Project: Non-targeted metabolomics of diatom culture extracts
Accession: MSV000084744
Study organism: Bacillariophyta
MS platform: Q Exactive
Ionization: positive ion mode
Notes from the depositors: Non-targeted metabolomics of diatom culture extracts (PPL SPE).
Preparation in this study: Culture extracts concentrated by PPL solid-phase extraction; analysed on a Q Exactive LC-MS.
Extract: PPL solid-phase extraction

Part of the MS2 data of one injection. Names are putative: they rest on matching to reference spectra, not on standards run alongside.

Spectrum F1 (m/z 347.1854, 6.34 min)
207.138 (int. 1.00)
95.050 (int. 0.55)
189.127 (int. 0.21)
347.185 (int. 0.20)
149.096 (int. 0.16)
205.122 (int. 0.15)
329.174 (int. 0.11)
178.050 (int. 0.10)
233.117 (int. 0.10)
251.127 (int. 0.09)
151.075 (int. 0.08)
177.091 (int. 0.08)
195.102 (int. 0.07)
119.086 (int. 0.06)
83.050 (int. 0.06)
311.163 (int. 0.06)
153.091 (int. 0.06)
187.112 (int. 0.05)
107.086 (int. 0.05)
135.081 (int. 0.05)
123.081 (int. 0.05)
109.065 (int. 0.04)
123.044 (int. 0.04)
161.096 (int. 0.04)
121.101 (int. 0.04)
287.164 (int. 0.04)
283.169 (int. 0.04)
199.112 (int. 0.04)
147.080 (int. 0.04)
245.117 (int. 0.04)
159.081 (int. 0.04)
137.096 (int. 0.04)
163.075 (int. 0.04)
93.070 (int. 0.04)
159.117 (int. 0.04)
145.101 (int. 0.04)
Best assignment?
Composition C20H27O5+; not identified further.
Assigned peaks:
- 83.050 C5H7O+
- 95.050 C6H7O+
- 107.086 C8H11+
- 109.065 C7H9O+
- 119.086 C9H11+
- 123.044 C7H7O2+
- 151.075 C9H11O2+
- 153.091 C9H13O2+
- 161.096 C11H13O+
- 177.091 C11H13O2+
- 187.112 C13H15O+
- 189.127 C13H17O+
- 195.102 C11H15O3+
- 199.112 C14H15O+
- 205.122 C13H17O2+
- 207.138 C13H19O2+
- 233.117 C14H17O3+
- 283.169 C19H23O2+ loss of CH2O2 + H2O
- 287.164 C18H23O3+ loss of C2H4O2
- 311.163 C20H23O3+ loss of 2 H2O
- 329.174 C20H25O4+ loss of H2O
- 347.185 C20H27O5+ precursor

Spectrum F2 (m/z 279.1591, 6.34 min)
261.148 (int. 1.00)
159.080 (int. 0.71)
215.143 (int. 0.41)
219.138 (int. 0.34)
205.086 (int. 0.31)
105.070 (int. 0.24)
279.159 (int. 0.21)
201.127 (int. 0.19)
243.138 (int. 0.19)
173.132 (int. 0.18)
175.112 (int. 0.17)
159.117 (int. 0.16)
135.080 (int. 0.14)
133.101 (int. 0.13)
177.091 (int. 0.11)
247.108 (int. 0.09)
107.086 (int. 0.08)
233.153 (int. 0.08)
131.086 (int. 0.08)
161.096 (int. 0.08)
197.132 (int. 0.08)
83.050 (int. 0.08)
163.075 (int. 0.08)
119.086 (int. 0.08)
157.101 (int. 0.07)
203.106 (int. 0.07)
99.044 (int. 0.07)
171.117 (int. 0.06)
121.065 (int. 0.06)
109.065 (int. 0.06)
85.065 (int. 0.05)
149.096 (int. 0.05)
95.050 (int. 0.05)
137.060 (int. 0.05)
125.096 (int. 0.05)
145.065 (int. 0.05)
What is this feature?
C16H23O4+; most likely C16H22O4 as [M+H]+. No structure assigned.
Assigned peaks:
- 83.050 C5H7O+
- 85.065 C5H9O+
- 95.050 C6H7O+
- 99.044 C5H7O2+
- 105.070 C8H9+
- 107.086 C8H11+
- 109.065 C7H9O+
- 119.086 C9H11+
- 121.065 C8H9O+
- 125.096 C8H13O+
- 131.086 C10H11+
- 137.060 C8H9O2+
- 145.065 C10H9O+
- 157.101 C12H13+
- 159.080 C11H11O+
- 159.117 C12H15+
- 161.096 C11H13O+
- 163.075 C10H11O2+
- 171.117 C13H15+
- 173.132 C13H17+
- 175.112 C12H15O+
- 177.091 C11H13O2+
- 197.132 C15H17+ loss of CH6O4
- 201.127 C14H17O+ loss of C2H6O3
- 203.106 C13H15O2+ loss of C3H8O2
- 205.086 C12H13O3+ loss of C4H10O
- 215.143 C15H19O+ loss of CH2O2 + H2O
- 219.138 C14H19O2+ loss of C2H4O2
- 233.153 C15H21O2+ loss of CH2O2
- 243.138 C16H19O2+ loss of 2 H2O
- 261.148 C16H21O3+ loss of H2O
- 279.159 C16H23O4+ precursor

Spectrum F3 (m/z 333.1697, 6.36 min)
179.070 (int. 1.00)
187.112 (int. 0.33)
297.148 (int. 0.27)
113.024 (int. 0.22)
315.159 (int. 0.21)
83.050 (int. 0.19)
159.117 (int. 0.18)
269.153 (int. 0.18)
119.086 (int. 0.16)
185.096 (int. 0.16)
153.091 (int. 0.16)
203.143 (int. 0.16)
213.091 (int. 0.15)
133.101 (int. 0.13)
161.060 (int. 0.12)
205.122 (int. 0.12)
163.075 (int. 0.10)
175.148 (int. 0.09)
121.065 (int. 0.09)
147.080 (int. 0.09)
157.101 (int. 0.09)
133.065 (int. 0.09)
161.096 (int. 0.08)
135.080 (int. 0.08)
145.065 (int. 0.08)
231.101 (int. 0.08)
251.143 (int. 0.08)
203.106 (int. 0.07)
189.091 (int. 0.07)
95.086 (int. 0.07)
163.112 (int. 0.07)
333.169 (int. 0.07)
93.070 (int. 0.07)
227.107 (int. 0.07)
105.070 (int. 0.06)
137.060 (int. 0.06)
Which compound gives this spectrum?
Composition C19H25O5+; not identified further.
Assigned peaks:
- 83.050 C5H7O+
- 93.070 C7H9+
- 95.086 C7H11+
- 105.070 C8H9+
- 113.024 C5H5O3+
- 119.086 C9H11+
- 121.065 C8H9O+
- 133.065 C9H9O+
- 137.060 C8H9O2+
- 145.065 C10H9O+
- 147.080 C10H11O+
- 153.091 C9H13O2+
- 157.101 C12H13+
- 159.117 C12H15+
- 161.060 C10H9O2+
- 161.096 C11H13O+
- 163.075 C10H11O2+
- 163.112 C11H15O+
- 175.148 C13H19+
- 179.070 C10H11O3+
- 185.096 C13H13O+
- 187.112 C13H15O+
- 189.091 C12H13O2+
- 203.106 C13H15O2+
- 203.143 C14H19O+
- 205.122 C13H17O2+
- 213.091 C14H13O2+
- 227.107 C15H15O2+
- 231.101 C14H15O3+
- 251.143 C18H19O+ loss of CH6O4
- 269.153 C18H21O2+ loss of CH2O2 + H2O
- 297.148 C19H21O3+ loss of 2 H2O
- 315.159 C19H23O4+ loss of H2O
- 333.169 C19H25O5+ precursor

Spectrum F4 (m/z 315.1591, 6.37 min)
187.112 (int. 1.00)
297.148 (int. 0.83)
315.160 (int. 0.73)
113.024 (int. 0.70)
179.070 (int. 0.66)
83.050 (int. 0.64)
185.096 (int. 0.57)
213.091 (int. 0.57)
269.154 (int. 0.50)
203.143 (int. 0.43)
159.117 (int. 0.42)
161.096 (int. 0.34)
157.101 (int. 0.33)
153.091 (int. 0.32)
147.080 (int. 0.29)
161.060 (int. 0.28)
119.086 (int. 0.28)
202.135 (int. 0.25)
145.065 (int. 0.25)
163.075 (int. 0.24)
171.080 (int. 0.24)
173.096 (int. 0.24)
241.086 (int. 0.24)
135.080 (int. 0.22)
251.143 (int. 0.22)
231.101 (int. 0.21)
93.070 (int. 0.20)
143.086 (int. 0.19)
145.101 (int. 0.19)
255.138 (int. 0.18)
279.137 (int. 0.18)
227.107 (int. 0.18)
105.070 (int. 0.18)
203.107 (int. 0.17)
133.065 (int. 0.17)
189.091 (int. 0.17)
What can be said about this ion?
Composition C19H23O4+; not identified further.
Assigned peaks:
- 83.050 C5H7O+
- 93.070 C7H9+
- 105.070 C8H9+
- 113.024 C5H5O3+
- 119.086 C9H11+
- 133.065 C9H9O+
- 143.086 C11H11+
- 145.065 C10H9O+
- 147.080 C10H11O+
- 153.091 C9H13O2+
- 157.101 C12H13+
- 159.117 C12H15+
- 161.060 C10H9O2+
- 161.096 C11H13O+
- 163.075 C10H11O2+
- 171.080 C12H11O+
- 173.096 C12H13O+
- 179.070 C10H11O3+
- 185.096 C13H13O+
- 187.112 C13H15O+
- 189.091 C12H13O2+
- 202.135 C14H18O+•
- 203.107 C13H15O2+
- 203.143 C14H19O+
- 213.091 C14H13O2+
- 227.107 C15H15O2+ loss of C4H8O2
- 231.101 C14H15O3+ loss of C5H8O
- 241.086 C15H13O3+ loss of C4H10O
- 251.143 C18H19O+ loss of CH2O2 + H2O
- 255.138 C17H19O2+ loss of C2H4O2
- 269.154 C18H21O2+ loss of CH2O2
- 279.137 C19H19O2+ loss of 2 H2O
- 297.148 C19H21O3+ loss of H2O
- 315.160 C19H23O4+ precursor

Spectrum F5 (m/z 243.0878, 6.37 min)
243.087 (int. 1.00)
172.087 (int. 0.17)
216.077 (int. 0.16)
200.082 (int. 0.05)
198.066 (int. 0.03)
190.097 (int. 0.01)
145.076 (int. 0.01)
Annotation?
C12H10N4O2, seen as [M+H]+. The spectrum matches lumichrome, Cc1cc2nc3[nH]c(=O)[nH]c(=O)c3nc2cc1C (MSI level 2).
Assigned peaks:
- 172.087 C10H10N3+ loss of C2HNO2
- 198.066 C11H8N3O+ loss of CH3NO
- 200.082 C11H10N3O+ loss of HNCO
- 216.077 C11H10N3O2+ loss of HCN
- 243.087 C12H11N4O2+ precursor

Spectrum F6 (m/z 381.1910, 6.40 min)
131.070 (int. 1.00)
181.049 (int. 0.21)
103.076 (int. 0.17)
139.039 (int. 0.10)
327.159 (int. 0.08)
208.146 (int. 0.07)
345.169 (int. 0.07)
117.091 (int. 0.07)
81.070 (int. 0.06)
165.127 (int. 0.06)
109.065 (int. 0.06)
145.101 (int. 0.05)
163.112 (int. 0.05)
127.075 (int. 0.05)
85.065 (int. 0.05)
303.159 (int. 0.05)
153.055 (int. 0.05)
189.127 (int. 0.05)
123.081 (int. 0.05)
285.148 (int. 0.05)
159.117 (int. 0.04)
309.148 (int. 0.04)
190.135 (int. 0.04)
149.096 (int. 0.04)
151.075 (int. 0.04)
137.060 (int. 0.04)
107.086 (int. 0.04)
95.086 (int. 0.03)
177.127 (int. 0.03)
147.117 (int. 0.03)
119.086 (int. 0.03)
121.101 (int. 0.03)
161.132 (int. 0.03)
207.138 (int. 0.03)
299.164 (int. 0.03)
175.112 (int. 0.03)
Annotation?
C20H29O7+; most likely C20H28O7 as [M+H]+. No structure assigned.
Assigned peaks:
- 81.070 C6H9+
- 85.065 C5H9O+
- 103.076 C5H11O2+
- 109.065 C7H9O+
- 117.091 C6H13O2+
- 127.075 C7H11O2+
- 131.070 C6H11O3+
- 139.039 C7H7O3+
- 153.055 C8H9O3+
- 159.117 C12H15+
- 163.112 C11H15O+
- 165.127 C11H17O+
- 181.049 C9H9O4+
- 189.127 C13H17O+
- 285.148 C18H21O3+ loss of C2H8O4
- 303.159 C18H23O4+ loss of C2H6O3
- 309.148 C20H21O3+ loss of H8O4
- 327.159 C20H23O4+ loss of 3 H2O
- 345.169 C20H25O5+ loss of 2 H2O

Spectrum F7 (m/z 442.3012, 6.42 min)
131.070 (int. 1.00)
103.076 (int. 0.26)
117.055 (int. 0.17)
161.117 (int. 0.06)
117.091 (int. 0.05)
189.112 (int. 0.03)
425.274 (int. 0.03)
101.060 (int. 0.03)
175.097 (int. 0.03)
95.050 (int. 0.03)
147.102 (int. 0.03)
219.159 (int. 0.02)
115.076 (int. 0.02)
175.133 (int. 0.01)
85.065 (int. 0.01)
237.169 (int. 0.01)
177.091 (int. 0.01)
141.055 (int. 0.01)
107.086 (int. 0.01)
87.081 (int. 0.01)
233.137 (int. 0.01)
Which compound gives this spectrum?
C20H44NO9+; most likely C20H40O9 as [M+NH4]+. No structure assigned.
Assigned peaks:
- 103.076 C5H11O2+
- 117.055 C5H9O3+
- 117.091 C6H13O2+
- 131.070 C6H11O3+
- 161.117 C8H17O3+

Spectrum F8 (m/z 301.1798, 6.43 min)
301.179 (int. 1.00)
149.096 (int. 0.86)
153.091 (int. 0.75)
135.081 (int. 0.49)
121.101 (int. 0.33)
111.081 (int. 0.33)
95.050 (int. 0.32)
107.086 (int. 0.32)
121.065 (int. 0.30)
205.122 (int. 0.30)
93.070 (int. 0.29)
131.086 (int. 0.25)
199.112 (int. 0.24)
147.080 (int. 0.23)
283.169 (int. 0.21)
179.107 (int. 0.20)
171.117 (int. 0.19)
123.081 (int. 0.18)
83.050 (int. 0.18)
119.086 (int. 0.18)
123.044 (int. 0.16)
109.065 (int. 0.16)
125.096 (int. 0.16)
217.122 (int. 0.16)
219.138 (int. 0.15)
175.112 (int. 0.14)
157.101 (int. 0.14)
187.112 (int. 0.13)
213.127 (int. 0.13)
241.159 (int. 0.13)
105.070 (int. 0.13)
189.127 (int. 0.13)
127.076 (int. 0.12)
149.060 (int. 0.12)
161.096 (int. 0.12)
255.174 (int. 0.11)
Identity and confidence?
Composition C19H25O3+; not identified further.
Assigned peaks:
- 83.050 C5H7O+
- 93.070 C7H9+
- 95.050 C6H7O+
- 105.070 C8H9+
- 107.086 C8H11+
- 109.065 C7H9O+
- 111.081 C7H11O+
- 119.086 C9H11+
- 121.065 C8H9O+
- 123.044 C7H7O2+
- 125.096 C8H13O+
- 127.076 C7H11O2+
- 131.086 C10H11+
- 147.080 C10H11O+
- 149.060 C9H9O2+
- 153.091 C9H13O2+
- 157.101 C12H13+
- 161.096 C11H13O+
- 171.117 C13H15+
- 175.112 C12H15O+
- 179.107 C11H15O2+
- 187.112 C13H15O+
- 189.127 C13H17O+
- 199.112 C14H15O+
- 205.122 C13H17O2+ loss of C6H8O
- 213.127 C15H17O+ loss of C4H8O2
- 217.122 C14H17O2+ loss of C5H8O
- 219.138 C14H19O2+ loss of C5H6O
- 241.159 C17H21O+ loss of C2H4O2
- 255.174 C18H23O+ loss of CH2O2
- 283.169 C19H23O2+ loss of H2O
- 301.179 C19H25O3+ precursor
